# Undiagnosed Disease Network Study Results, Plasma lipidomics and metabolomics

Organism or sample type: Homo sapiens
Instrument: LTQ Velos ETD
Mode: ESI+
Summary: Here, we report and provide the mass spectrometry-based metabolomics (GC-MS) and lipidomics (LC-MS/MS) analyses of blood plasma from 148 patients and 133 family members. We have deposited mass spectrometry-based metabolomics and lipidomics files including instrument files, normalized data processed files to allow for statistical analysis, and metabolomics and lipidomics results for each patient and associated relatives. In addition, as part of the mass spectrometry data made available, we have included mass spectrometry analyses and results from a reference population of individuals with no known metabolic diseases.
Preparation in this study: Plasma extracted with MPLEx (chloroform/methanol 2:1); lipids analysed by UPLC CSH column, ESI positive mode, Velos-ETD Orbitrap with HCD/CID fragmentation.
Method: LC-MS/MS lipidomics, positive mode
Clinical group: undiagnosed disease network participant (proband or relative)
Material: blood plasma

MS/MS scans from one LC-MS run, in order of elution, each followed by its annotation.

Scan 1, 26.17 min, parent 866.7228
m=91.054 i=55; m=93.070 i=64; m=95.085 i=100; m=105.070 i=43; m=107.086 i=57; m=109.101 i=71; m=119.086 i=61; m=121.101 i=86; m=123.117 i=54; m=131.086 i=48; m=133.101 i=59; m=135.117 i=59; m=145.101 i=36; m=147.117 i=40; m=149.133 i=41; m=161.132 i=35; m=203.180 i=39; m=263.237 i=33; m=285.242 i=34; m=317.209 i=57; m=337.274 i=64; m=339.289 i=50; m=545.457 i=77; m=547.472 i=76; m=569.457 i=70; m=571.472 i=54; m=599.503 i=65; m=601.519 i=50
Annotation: triacylglycerol; TG 52:7; C55H92O6; [M+NH4]+.
Assigned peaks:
  m/z 601.519 C39H69O4+
  m/z 599.503 C39H67O4+
  m/z 571.472 C37H63O4+
  m/z 569.457 C37H61O4+
  m/z 547.472 C35H63O4+
  m/z 545.457 C35H61O4+
  m/z 339.289 C21H39O3+
  m/z 337.274 C21H37O3+
  m/z 285.242 C17H33O3+
  m/z 263.237 C18H31O+
  m/z 203.180 C15H23+
  m/z 161.132 C12H17+
  m/z 149.133 C11H17+
  m/z 147.117 C11H15+
  m/z 145.101 C11H13+
  m/z 135.117 C10H15+
  m/z 133.101 C10H13+
  m/z 131.086 C10H11+
  m/z 123.117 C9H15+
  m/z 121.101 C9H13+
  m/z 119.086 C9H11+
  m/z 109.101 C8H13+
  m/z 107.086 C8H11+
  m/z 105.070 C8H9+
  m/z 95.085 C7H11+
  m/z 93.070 C7H9+
  m/z 91.054 C7H7+

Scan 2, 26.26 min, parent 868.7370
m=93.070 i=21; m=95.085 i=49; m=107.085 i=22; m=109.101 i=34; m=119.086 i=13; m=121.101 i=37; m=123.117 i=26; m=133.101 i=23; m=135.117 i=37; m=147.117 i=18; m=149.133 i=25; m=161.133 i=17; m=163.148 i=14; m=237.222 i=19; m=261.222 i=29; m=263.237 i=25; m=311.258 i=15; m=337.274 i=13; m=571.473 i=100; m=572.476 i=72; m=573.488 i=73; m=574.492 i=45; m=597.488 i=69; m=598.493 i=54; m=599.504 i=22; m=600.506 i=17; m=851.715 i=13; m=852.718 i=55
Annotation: Level 3: TG 52:6 | C55H94O6 | [M+NH4]+.
Assigned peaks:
  m/z 852.718 C55H96O6+•
  m/z 851.715 C55H95O6+
  m/z 599.504 C39H67O4+
  m/z 597.488 C39H65O4+
  m/z 573.488 C37H65O4+
  m/z 571.473 C37H63O4+
  m/z 337.274 C21H37O3+
  m/z 311.258 C19H35O3+
  m/z 263.237 C18H31O+
  m/z 261.222 C18H29O+
  m/z 237.222 C16H29O+
  m/z 163.148 C12H19+
  m/z 161.133 C12H17+
  m/z 149.133 C11H17+
  m/z 147.117 C11H15+
  m/z 135.117 C10H15+
  m/z 133.101 C10H13+
  m/z 123.117 C9H15+
  m/z 121.101 C9H13+
  m/z 119.086 C9H11+
  m/z 109.101 C8H13+
  m/z 107.085 C8H11+
  m/z 95.085 C7H11+
  m/z 93.070 C7H9+

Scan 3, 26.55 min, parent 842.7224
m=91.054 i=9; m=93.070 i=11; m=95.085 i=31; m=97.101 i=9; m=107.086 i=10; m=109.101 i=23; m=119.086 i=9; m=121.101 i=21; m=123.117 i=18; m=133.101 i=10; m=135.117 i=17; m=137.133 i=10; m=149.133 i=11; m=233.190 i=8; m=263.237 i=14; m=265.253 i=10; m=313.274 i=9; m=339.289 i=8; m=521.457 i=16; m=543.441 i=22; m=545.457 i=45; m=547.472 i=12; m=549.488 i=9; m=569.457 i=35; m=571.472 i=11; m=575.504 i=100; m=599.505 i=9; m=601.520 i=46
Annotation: [M+NH4]+ of TG 50:5, C53H92O6 (rule-based lipid annotation). Sum composition; the individual chains are not resolved.
Assigned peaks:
  m/z 601.520 C39H69O4+
  m/z 599.505 C39H67O4+
  m/z 575.504 C37H67O4+
  m/z 571.472 C37H63O4+
  m/z 569.457 C37H61O4+
  m/z 549.488 C35H65O4+
  m/z 547.472 C35H63O4+
  m/z 545.457 C35H61O4+
  m/z 543.441 C35H59O4+
  m/z 521.457 C33H61O4+
  m/z 339.289 C21H39O3+
  m/z 313.274 C19H37O3+
  m/z 265.253 C18H33O+
  m/z 263.237 C18H31O+
  m/z 233.190 C16H25O+
  m/z 149.133 C11H17+
  m/z 137.133 C10H17+
  m/z 135.117 C10H15+
  m/z 133.101 C10H13+
  m/z 123.117 C9H15+
  m/z 121.101 C9H13+
  m/z 119.086 C9H11+
  m/z 109.101 C8H13+
  m/z 107.086 C8H11+
  m/z 97.101 C7H13+
  m/z 95.085 C7H11+
  m/z 93.070 C7H9+
  m/z 91.054 C7H7+

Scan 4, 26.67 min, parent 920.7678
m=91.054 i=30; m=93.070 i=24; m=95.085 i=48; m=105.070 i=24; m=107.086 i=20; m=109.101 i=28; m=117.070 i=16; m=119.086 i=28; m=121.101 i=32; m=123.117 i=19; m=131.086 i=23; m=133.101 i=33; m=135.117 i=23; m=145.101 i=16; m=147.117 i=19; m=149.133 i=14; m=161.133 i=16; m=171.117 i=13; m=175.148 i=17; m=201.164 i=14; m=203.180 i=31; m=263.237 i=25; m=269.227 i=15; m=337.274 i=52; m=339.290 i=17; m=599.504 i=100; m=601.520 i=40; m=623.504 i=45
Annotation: Level 3: TG 56:8 | C59H98O6 | [M+NH4]+.
Assigned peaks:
  m/z 623.504 C41H67O4+
  m/z 601.520 C39H69O4+
  m/z 599.504 C39H67O4+
  m/z 339.290 C21H39O3+
  m/z 337.274 C21H37O3+
  m/z 269.227 C20H29+
  m/z 263.237 C18H31O+
  m/z 203.180 C15H23+
  m/z 201.164 C15H21+
  m/z 175.148 C13H19+
  m/z 171.117 C13H15+
  m/z 161.133 C12H17+
  m/z 149.133 C11H17+
  m/z 147.117 C11H15+
  m/z 145.101 C11H13+
  m/z 135.117 C10H15+
  m/z 133.101 C10H13+
  m/z 131.086 C10H11+
  m/z 123.117 C9H15+
  m/z 121.101 C9H13+
  m/z 119.086 C9H11+
  m/z 117.070 C9H9+
  m/z 109.101 C8H13+
  m/z 107.086 C8H11+
  m/z 105.070 C8H9+
  m/z 95.085 C7H11+
  m/z 93.070 C7H9+
  m/z 91.054 C7H7+

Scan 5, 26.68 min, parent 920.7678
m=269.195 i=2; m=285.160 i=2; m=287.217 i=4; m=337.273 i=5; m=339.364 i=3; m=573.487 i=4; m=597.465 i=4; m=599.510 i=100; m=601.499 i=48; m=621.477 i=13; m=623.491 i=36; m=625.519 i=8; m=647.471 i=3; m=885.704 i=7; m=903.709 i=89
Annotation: Ion formula C59H102NO6+; adduct and structure open. Confidence 0.90.
Assigned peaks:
  m/z 625.519 C41H69O4+
  m/z 623.491 C40H65NO4+•
  m/z 621.477 C40H63NO4+•
  m/z 601.499 C42H65O2+
  m/z 337.273 C21H37O3+

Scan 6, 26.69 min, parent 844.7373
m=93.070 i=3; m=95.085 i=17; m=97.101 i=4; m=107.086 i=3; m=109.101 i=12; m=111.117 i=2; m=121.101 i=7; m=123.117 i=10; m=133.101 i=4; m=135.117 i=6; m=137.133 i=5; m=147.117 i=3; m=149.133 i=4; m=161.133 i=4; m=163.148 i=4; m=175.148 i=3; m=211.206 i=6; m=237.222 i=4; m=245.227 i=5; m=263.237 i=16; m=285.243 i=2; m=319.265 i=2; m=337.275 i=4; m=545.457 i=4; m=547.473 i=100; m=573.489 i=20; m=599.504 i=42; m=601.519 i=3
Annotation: [M+NH4]+ of TG 50:4, C53H94O6 (rule-based lipid annotation).
Assigned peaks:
  m/z 599.504 C39H67O4+
  m/z 573.489 C37H65O4+
  m/z 547.473 C35H63O4+
  m/z 545.457 C35H61O4+
  m/z 337.275 C21H37O3+
  m/z 263.237 C18H31O+
  m/z 245.227 C18H29+
  m/z 211.206 C14H27O+
  m/z 149.133 C11H17+
  m/z 137.133 C10H17+
  m/z 135.117 C10H15+
  m/z 123.117 C9H15+
  m/z 121.101 C9H13+
  m/z 109.101 C8H13+
  m/z 95.085 C7H11+

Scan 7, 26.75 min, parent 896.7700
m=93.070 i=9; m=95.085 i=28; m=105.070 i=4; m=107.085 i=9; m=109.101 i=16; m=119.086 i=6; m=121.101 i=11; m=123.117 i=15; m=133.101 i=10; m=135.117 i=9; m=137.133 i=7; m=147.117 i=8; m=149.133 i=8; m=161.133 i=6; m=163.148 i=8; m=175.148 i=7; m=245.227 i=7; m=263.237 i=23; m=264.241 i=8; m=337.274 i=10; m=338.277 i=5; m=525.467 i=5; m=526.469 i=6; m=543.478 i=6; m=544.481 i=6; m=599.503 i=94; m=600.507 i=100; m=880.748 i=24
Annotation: Level 3: TG 54:6 | C57H98O6 | [M+NH4]+.
Assigned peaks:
  m/z 880.748 C57H100O6+•
  m/z 599.503 C39H67O4+
  m/z 543.478 C36H63O3+
  m/z 525.467 C36H61O2+
  m/z 337.274 C21H37O3+
  m/z 263.237 C18H31O+
  m/z 245.227 C18H29+
  m/z 175.148 C13H19+
  m/z 163.148 C12H19+
  m/z 161.133 C12H17+
  m/z 149.133 C11H17+
  m/z 147.117 C11H15+
  m/z 137.133 C10H17+
  m/z 135.117 C10H15+
  m/z 133.101 C10H13+
  m/z 123.117 C9H15+
  m/z 121.101 C9H13+
  m/z 119.086 C9H11+
  m/z 109.101 C8H13+
  m/z 107.085 C8H11+
  m/z 105.070 C8H9+
  m/z 95.085 C7H11+
  m/z 93.070 C7H9+

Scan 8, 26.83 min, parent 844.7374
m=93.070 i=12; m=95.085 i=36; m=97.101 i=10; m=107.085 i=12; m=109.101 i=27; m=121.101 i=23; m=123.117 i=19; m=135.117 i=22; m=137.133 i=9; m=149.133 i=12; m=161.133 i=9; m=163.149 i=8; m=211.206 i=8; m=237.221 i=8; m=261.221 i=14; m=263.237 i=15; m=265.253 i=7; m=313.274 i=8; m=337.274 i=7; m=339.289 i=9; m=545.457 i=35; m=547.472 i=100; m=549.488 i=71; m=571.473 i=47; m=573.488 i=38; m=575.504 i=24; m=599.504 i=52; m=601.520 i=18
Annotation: Lipid: TG 50:4 (C53H94O6, [M+NH4]+).
Assigned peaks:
  m/z 601.520 C39H69O4+
  m/z 599.504 C39H67O4+
  m/z 575.504 C37H67O4+
  m/z 573.488 C37H65O4+
  m/z 571.473 C37H63O4+
  m/z 549.488 C35H65O4+
  m/z 547.472 C35H63O4+
  m/z 545.457 C35H61O4+
  m/z 339.289 C21H39O3+
  m/z 337.274 C21H37O3+
  m/z 313.274 C19H37O3+
  m/z 265.253 C18H33O+
  m/z 263.237 C18H31O+
  m/z 261.221 C18H29O+
  m/z 237.221 C16H29O+
  m/z 211.206 C14H27O+
  m/z 163.149 C12H19+
  m/z 161.133 C12H17+
  m/z 149.133 C11H17+
  m/z 137.133 C10H17+
  m/z 135.117 C10H15+
  m/z 123.117 C9H15+
  m/z 121.101 C9H13+
  m/z 109.101 C8H13+
  m/z 107.085 C8H11+
  m/z 97.101 C7H13+
  m/z 95.085 C7H11+
  m/z 93.070 C7H9+

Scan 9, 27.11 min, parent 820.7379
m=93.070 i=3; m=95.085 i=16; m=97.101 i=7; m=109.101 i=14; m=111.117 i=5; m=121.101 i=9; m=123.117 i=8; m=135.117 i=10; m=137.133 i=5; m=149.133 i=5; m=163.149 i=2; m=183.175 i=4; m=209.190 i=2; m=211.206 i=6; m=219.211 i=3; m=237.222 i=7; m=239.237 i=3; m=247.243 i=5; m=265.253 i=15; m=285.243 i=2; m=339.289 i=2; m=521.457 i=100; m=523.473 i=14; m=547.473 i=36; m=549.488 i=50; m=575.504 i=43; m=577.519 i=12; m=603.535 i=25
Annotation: triacylglycerol; TG 48:2; C51H94O6; [M+NH4]+.
Assigned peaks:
  m/z 603.535 C39H71O4+
  m/z 577.519 C37H69O4+
  m/z 575.504 C37H67O4+
  m/z 549.488 C35H65O4+
  m/z 547.473 C35H63O4+
  m/z 523.473 C33H63O4+
  m/z 521.457 C33H61O4+
  m/z 265.253 C18H33O+
  m/z 247.243 C18H31+
  m/z 237.222 C16H29O+
  m/z 211.206 C14H27O+
  m/z 149.133 C11H17+
  m/z 137.133 C10H17+
  m/z 135.117 C10H15+
  m/z 123.117 C9H15+
  m/z 121.101 C9H13+
  m/z 111.117 C8H15+
  m/z 109.101 C8H13+
  m/z 97.101 C7H13+
  m/z 95.085 C7H11+

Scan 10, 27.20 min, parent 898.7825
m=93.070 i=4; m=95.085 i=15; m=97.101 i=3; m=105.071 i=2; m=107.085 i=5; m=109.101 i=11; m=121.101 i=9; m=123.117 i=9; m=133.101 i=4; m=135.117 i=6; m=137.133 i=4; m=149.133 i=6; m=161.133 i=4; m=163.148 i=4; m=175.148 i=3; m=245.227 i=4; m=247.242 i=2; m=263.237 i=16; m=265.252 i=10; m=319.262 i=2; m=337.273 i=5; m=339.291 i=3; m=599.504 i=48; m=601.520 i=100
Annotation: Lipid: TG 54:5 (C57H100O6, [M+NH4]+).
Assigned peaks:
  m/z 601.520 C39H69O4+
  m/z 599.504 C39H67O4+
  m/z 337.273 C21H37O3+
  m/z 265.252 C18H33O+
  m/z 263.237 C18H31O+
  m/z 245.227 C18H29+
  m/z 149.133 C11H17+
  m/z 135.117 C10H15+
  m/z 123.117 C9H15+
  m/z 121.101 C9H13+
  m/z 109.101 C8H13+
  m/z 107.085 C8H11+
  m/z 95.085 C7H11+
  m/z 93.070 C7H9+

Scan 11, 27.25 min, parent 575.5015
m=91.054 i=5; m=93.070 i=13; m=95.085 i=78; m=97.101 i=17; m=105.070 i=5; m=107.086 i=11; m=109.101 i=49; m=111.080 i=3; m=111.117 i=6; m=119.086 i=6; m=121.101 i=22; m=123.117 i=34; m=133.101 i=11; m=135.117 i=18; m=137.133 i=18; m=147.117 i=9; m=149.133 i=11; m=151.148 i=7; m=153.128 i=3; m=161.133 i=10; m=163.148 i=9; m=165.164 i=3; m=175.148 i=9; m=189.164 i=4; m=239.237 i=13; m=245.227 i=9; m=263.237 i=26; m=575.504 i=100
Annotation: Ion C37H67O4+, likely [M+H-H2O]+ of C37H68O5; structure open. Likely class: Glycerolipids. Confidence 0.95.
Assigned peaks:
  m/z 575.504 C37H67O4+ (precursor)
  m/z 263.237 C18H31O+
  m/z 245.227 C18H29+
  m/z 239.237 C16H31O+
  m/z 189.164 C14H21+
  m/z 175.148 C13H19+
  m/z 165.164 C12H21+
  m/z 163.148 C12H19+
  m/z 161.133 C12H17+
  m/z 153.128 C10H17O+
  m/z 151.148 C11H19+
  m/z 149.133 C11H17+
  m/z 147.117 C11H15+
  m/z 137.133 C10H17+
  m/z 135.117 C10H15+
  m/z 133.101 C10H13+
  m/z 123.117 C9H15+
  m/z 121.101 C9H13+
  m/z 119.086 C9H11+
  m/z 111.117 C8H15+
  m/z 111.080 C7H11O+
  m/z 109.101 C8H13+
  m/z 107.086 C8H11+
  m/z 105.070 C8H9+
  m/z 97.101 C7H13+
  m/z 95.085 C7H11+
  m/z 93.070 C7H9+
  m/z 91.054 C7H7+

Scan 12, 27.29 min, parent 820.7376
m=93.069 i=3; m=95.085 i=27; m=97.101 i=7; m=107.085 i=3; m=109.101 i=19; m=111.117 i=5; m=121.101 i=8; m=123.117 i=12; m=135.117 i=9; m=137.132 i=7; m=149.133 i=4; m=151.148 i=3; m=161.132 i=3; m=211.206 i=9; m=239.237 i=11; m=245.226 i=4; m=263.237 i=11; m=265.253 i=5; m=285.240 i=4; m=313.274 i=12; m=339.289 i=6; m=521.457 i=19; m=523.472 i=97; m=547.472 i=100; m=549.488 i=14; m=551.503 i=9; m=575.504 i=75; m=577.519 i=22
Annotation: Level 3: TG 48:2 | C51H94O6 | [M+NH4]+.
Assigned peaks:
  m/z 577.519 C37H69O4+
  m/z 575.504 C37H67O4+
  m/z 551.503 C35H67O4+
  m/z 549.488 C35H65O4+
  m/z 547.472 C35H63O4+
  m/z 523.472 C33H63O4+
  m/z 521.457 C33H61O4+
  m/z 339.289 C21H39O3+
  m/z 313.274 C19H37O3+
  m/z 265.253 C18H33O+
  m/z 263.237 C18H31O+
  m/z 245.226 C18H29+
  m/z 239.237 C16H31O+
  m/z 211.206 C14H27O+
  m/z 137.132 C10H17+
  m/z 135.117 C10H15+
  m/z 123.117 C9H15+
  m/z 121.101 C9H13+
  m/z 111.117 C8H15+
  m/z 109.101 C8H13+
  m/z 97.101 C7H13+
  m/z 95.085 C7H11+

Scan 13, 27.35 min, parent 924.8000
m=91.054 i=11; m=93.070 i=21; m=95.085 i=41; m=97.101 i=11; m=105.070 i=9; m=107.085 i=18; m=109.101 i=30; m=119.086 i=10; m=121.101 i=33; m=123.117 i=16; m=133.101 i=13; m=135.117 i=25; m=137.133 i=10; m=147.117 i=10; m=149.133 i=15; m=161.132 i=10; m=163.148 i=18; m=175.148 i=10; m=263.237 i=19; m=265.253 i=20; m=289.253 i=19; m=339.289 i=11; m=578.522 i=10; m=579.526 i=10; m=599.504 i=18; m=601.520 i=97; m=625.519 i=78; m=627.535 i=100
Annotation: Lipid: TG 56:6 (C59H102O6, [M+NH4]+).
Assigned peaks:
  m/z 627.535 C41H71O4+
  m/z 625.519 C41H69O4+
  m/z 601.520 C39H69O4+
  m/z 599.504 C39H67O4+
  m/z 339.289 C21H39O3+
  m/z 289.253 C20H33O+
  m/z 265.253 C18H33O+
  m/z 263.237 C18H31O+
  m/z 175.148 C13H19+
  m/z 163.148 C12H19+
  m/z 161.132 C12H17+
  m/z 149.133 C11H17+
  m/z 147.117 C11H15+
  m/z 137.133 C10H17+
  m/z 135.117 C10H15+
  m/z 133.101 C10H13+
  m/z 123.117 C9H15+
  m/z 121.101 C9H13+
  m/z 119.086 C9H11+
  m/z 109.101 C8H13+
  m/z 107.085 C8H11+
  m/z 105.070 C8H9+
  m/z 97.101 C7H13+
  m/z 95.085 C7H11+
  m/z 93.070 C7H9+
  m/z 91.054 C7H7+

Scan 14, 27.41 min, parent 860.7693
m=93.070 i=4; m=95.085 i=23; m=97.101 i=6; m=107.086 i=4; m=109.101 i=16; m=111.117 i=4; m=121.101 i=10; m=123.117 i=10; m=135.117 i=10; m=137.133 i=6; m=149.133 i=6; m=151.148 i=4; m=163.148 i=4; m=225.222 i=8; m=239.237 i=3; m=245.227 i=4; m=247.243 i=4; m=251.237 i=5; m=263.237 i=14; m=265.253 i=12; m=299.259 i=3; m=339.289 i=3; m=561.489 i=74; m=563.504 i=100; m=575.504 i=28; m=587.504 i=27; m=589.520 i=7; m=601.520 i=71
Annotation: [M+NH4]+ of TG 51:3, C54H98O6 (rule-based lipid annotation).
Assigned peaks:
  m/z 601.520 C39H69O4+
  m/z 589.520 C38H69O4+
  m/z 587.504 C38H67O4+
  m/z 575.504 C37H67O4+
  m/z 563.504 C36H67O4+
  m/z 561.489 C36H65O4+
  m/z 265.253 C18H33O+
  m/z 263.237 C18H31O+
  m/z 251.237 C17H31O+
  m/z 247.243 C18H31+
  m/z 245.227 C18H29+
  m/z 225.222 C15H29O+
  m/z 163.148 C12H19+
  m/z 151.148 C11H19+
  m/z 149.133 C11H17+
  m/z 137.133 C10H17+
  m/z 135.117 C10H15+
  m/z 123.117 C9H15+
  m/z 121.101 C9H13+
  m/z 109.101 C8H13+
  m/z 97.101 C7H13+
  m/z 95.085 C7H11+

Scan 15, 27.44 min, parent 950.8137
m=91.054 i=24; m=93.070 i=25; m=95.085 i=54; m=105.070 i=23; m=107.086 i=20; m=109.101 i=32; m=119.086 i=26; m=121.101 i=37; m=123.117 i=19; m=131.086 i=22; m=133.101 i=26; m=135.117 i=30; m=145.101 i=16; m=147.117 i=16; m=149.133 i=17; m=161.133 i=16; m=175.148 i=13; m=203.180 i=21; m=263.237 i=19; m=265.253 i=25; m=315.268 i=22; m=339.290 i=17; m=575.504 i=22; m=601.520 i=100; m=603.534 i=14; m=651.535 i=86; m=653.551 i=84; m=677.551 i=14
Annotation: [M+NH4]+ of TG 58:7, C61H104O6 (rule-based lipid annotation).
Assigned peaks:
  m/z 677.551 C45H73O4+
  m/z 653.551 C43H73O4+
  m/z 651.535 C43H71O4+
  m/z 603.534 C39H71O4+
  m/z 601.520 C39H69O4+
  m/z 575.504 C37H67O4+
  m/z 339.290 C21H39O3+
  m/z 315.268 C22H35O+
  m/z 265.253 C18H33O+
  m/z 263.237 C18H31O+
  m/z 203.180 C15H23+
  m/z 175.148 C13H19+
  m/z 161.133 C12H17+
  m/z 149.133 C11H17+
  m/z 147.117 C11H15+
  m/z 145.101 C11H13+
  m/z 135.117 C10H15+
  m/z 133.101 C10H13+
  m/z 131.086 C10H11+
  m/z 123.117 C9H15+
  m/z 121.101 C9H13+
  m/z 119.086 C9H11+
  m/z 109.101 C8H13+
  m/z 107.086 C8H11+
  m/z 105.070 C8H9+
  m/z 95.085 C7H11+
  m/z 93.070 C7H9+
  m/z 91.054 C7H7+

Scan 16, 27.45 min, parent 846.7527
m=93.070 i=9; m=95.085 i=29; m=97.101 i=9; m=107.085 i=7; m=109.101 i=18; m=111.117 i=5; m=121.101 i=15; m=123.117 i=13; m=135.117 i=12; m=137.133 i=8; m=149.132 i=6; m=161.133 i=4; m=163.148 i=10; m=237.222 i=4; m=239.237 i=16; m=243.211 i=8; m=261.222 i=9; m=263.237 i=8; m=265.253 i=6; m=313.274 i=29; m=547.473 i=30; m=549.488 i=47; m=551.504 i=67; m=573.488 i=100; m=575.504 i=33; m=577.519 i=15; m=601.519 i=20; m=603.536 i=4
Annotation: triacylglycerol; TG 50:3; C53H96O6; [M+NH4]+.
Assigned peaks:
  m/z 603.536 C39H71O4+
  m/z 601.519 C39H69O4+
  m/z 577.519 C37H69O4+
  m/z 575.504 C37H67O4+
  m/z 573.488 C37H65O4+
  m/z 551.504 C35H67O4+
  m/z 549.488 C35H65O4+
  m/z 547.473 C35H63O4+
  m/z 313.274 C19H37O3+
  m/z 265.253 C18H33O+
  m/z 263.237 C18H31O+
  m/z 261.222 C18H29O+
  m/z 243.211 C18H27+
  m/z 239.237 C16H31O+
  m/z 163.148 C12H19+
  m/z 149.132 C11H17+
  m/z 137.133 C10H17+
  m/z 135.117 C10H15+
  m/z 123.117 C9H15+
  m/z 121.101 C9H13+
  m/z 111.117 C8H15+
  m/z 109.101 C8H13+
  m/z 107.085 C8H11+
  m/z 97.101 C7H13+
  m/z 95.085 C7H11+
  m/z 93.070 C7H9+

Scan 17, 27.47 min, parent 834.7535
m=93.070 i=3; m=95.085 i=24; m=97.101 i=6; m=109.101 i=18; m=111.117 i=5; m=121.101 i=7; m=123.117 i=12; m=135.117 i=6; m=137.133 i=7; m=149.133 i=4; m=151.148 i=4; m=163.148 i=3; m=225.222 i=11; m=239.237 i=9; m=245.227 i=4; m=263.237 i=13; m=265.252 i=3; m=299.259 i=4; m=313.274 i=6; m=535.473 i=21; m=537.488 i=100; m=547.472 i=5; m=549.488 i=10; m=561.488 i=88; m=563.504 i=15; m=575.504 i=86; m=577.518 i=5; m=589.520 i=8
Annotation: Level 3: TG 49:2 | C52H96O6 | [M+NH4]+.
Assigned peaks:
  m/z 589.520 C38H69O4+
  m/z 577.518 C37H69O4+
  m/z 575.504 C37H67O4+
  m/z 563.504 C36H67O4+
  m/z 561.488 C36H65O4+
  m/z 549.488 C35H65O4+
  m/z 547.472 C35H63O4+
  m/z 537.488 C34H65O4+
  m/z 535.473 C34H63O4+
  m/z 313.274 C19H37O3+
  m/z 299.259 C18H35O3+
  m/z 263.237 C18H31O+
  m/z 239.237 C16H31O+
  m/z 225.222 C15H29O+
  m/z 137.133 C10H17+
  m/z 135.117 C10H15+
  m/z 123.117 C9H15+
  m/z 121.101 C9H13+
  m/z 111.117 C8H15+
  m/z 109.101 C8H13+
  m/z 97.101 C7H13+
  m/z 95.085 C7H11+

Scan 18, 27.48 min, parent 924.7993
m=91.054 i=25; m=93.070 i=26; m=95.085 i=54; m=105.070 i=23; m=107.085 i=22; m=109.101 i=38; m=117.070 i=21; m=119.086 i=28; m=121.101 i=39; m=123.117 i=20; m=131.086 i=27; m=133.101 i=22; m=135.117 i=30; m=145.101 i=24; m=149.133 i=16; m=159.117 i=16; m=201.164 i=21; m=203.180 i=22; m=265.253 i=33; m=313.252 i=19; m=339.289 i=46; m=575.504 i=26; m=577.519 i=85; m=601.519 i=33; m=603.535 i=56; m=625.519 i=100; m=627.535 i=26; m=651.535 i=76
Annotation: Lipid: TG 56:6 (C59H102O6, [M+NH4]+).
Assigned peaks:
  m/z 651.535 C43H71O4+
  m/z 627.535 C41H71O4+
  m/z 625.519 C41H69O4+
  m/z 603.535 C39H71O4+
  m/z 601.519 C39H69O4+
  m/z 577.519 C37H69O4+
  m/z 575.504 C37H67O4+
  m/z 339.289 C21H39O3+
  m/z 313.252 C22H33O+
  m/z 265.253 C18H33O+
  m/z 203.180 C15H23+
  m/z 201.164 C15H21+
  m/z 159.117 C12H15+
  m/z 149.133 C11H17+
  m/z 145.101 C11H13+
  m/z 135.117 C10H15+
  m/z 133.101 C10H13+
  m/z 131.086 C10H11+
  m/z 123.117 C9H15+
  m/z 121.101 C9H13+
  m/z 119.086 C9H11+
  m/z 117.070 C9H9+
  m/z 109.101 C8H13+
  m/z 107.085 C8H11+
  m/z 105.070 C8H9+
  m/z 95.085 C7H11+
  m/z 93.070 C7H9+
  m/z 91.054 C7H7+

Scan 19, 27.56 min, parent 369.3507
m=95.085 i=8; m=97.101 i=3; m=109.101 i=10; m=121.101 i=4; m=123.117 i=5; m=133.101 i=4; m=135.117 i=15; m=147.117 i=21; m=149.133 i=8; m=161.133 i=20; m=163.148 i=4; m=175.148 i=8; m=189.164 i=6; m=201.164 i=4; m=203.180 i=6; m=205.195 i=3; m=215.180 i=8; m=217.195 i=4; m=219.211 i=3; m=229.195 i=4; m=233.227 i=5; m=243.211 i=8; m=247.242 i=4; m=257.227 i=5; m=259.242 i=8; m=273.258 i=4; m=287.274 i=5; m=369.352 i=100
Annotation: Ion formula C27H45+; adduct and structure open. Likely class: Steroids and steroid derivatives. Confidence 1.00.
Assigned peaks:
  m/z 369.352 C27H45+ (precursor)
  m/z 287.274 C21H35+
  m/z 273.258 C20H33+
  m/z 259.242 C19H31+
  m/z 257.227 C19H29+
  m/z 247.242 C18H31+
  m/z 243.211 C18H27+
  m/z 233.227 C17H29+
  m/z 229.195 C17H25+
  m/z 219.211 C16H27+
  m/z 217.195 C16H25+
  m/z 215.180 C16H23+
  m/z 205.195 C15H25+
  m/z 203.180 C15H23+
  m/z 201.164 C15H21+
  m/z 189.164 C14H21+
  m/z 175.148 C13H19+
  m/z 163.148 C12H19+
  m/z 161.133 C12H17+
  m/z 149.133 C11H17+
  m/z 147.117 C11H15+
  m/z 135.117 C10H15+
  m/z 133.101 C10H13+
  m/z 123.117 C9H15+
  m/z 121.101 C9H13+
  m/z 109.101 C8H13+
  m/z 97.101 C7H13+
  m/z 95.085 C7H11+

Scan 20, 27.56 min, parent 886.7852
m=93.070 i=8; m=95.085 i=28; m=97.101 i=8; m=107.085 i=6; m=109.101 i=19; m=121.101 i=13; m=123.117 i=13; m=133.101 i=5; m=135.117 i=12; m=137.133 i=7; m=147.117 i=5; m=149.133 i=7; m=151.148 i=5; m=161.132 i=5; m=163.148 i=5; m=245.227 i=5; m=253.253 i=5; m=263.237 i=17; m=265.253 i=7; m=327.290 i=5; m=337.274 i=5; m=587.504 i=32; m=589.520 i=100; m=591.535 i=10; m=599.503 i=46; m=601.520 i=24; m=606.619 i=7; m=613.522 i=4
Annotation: triacylglycerol; TG 53:4; C56H100O6; [M+NH4]+.
Assigned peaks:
  m/z 606.619 C40H80NO2+
  m/z 601.520 C39H69O4+
  m/z 599.503 C39H67O4+
  m/z 591.535 C38H71O4+
  m/z 589.520 C38H69O4+
  m/z 587.504 C38H67O4+
  m/z 337.274 C21H37O3+
  m/z 327.290 C20H39O3+
  m/z 265.253 C18H33O+
  m/z 263.237 C18H31O+
  m/z 253.253 C17H33O+
  m/z 245.227 C18H29+
  m/z 163.148 C12H19+
  m/z 161.132 C12H17+
  m/z 151.148 C11H19+
  m/z 149.133 C11H17+
  m/z 147.117 C11H15+
  m/z 137.133 C10H17+
  m/z 135.117 C10H15+
  m/z 133.101 C10H13+
  m/z 123.117 C9H15+
  m/z 121.101 C9H13+
  m/z 109.101 C8H13+
  m/z 107.085 C8H11+
  m/z 97.101 C7H13+
  m/z 95.085 C7H11+
  m/z 93.070 C7H9+

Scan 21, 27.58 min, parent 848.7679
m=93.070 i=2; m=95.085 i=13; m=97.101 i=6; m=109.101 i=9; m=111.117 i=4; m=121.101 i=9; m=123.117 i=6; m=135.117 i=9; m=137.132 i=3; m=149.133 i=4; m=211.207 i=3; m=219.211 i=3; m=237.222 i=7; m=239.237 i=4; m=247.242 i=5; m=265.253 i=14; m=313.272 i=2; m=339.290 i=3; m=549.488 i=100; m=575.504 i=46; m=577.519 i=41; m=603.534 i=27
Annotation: Lipid: TG 50:2 (C53H98O6, [M+NH4]+).
Assigned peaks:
  m/z 603.534 C39H71O4+
  m/z 577.519 C37H69O4+
  m/z 575.504 C37H67O4+
  m/z 549.488 C35H65O4+
  m/z 265.253 C18H33O+
  m/z 247.242 C18H31+
  m/z 239.237 C16H31O+
  m/z 237.222 C16H29O+
  m/z 149.133 C11H17+
  m/z 135.117 C10H15+
  m/z 123.117 C9H15+
  m/z 121.101 C9H13+
  m/z 109.101 C8H13+
  m/z 97.101 C7H13+
  m/z 95.085 C7H11+

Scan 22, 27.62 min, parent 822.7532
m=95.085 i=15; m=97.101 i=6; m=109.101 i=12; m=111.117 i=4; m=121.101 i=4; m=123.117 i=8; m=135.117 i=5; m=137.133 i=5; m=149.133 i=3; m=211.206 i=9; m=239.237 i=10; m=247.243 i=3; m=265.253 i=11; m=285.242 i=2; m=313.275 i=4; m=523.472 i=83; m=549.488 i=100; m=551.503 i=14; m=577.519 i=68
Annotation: Lipid: TG 48:1 (C51H96O6, [M+NH4]+).
Assigned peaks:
  m/z 577.519 C37H69O4+
  m/z 551.503 C35H67O4+
  m/z 549.488 C35H65O4+
  m/z 523.472 C33H63O4+
  m/z 265.253 C18H33O+
  m/z 239.237 C16H31O+
  m/z 211.206 C14H27O+
  m/z 137.133 C10H17+
  m/z 135.117 C10H15+
  m/z 123.117 C9H15+
  m/z 121.101 C9H13+
  m/z 111.117 C8H15+
  m/z 109.101 C8H13+
  m/z 97.101 C7H13+
  m/z 95.085 C7H11+
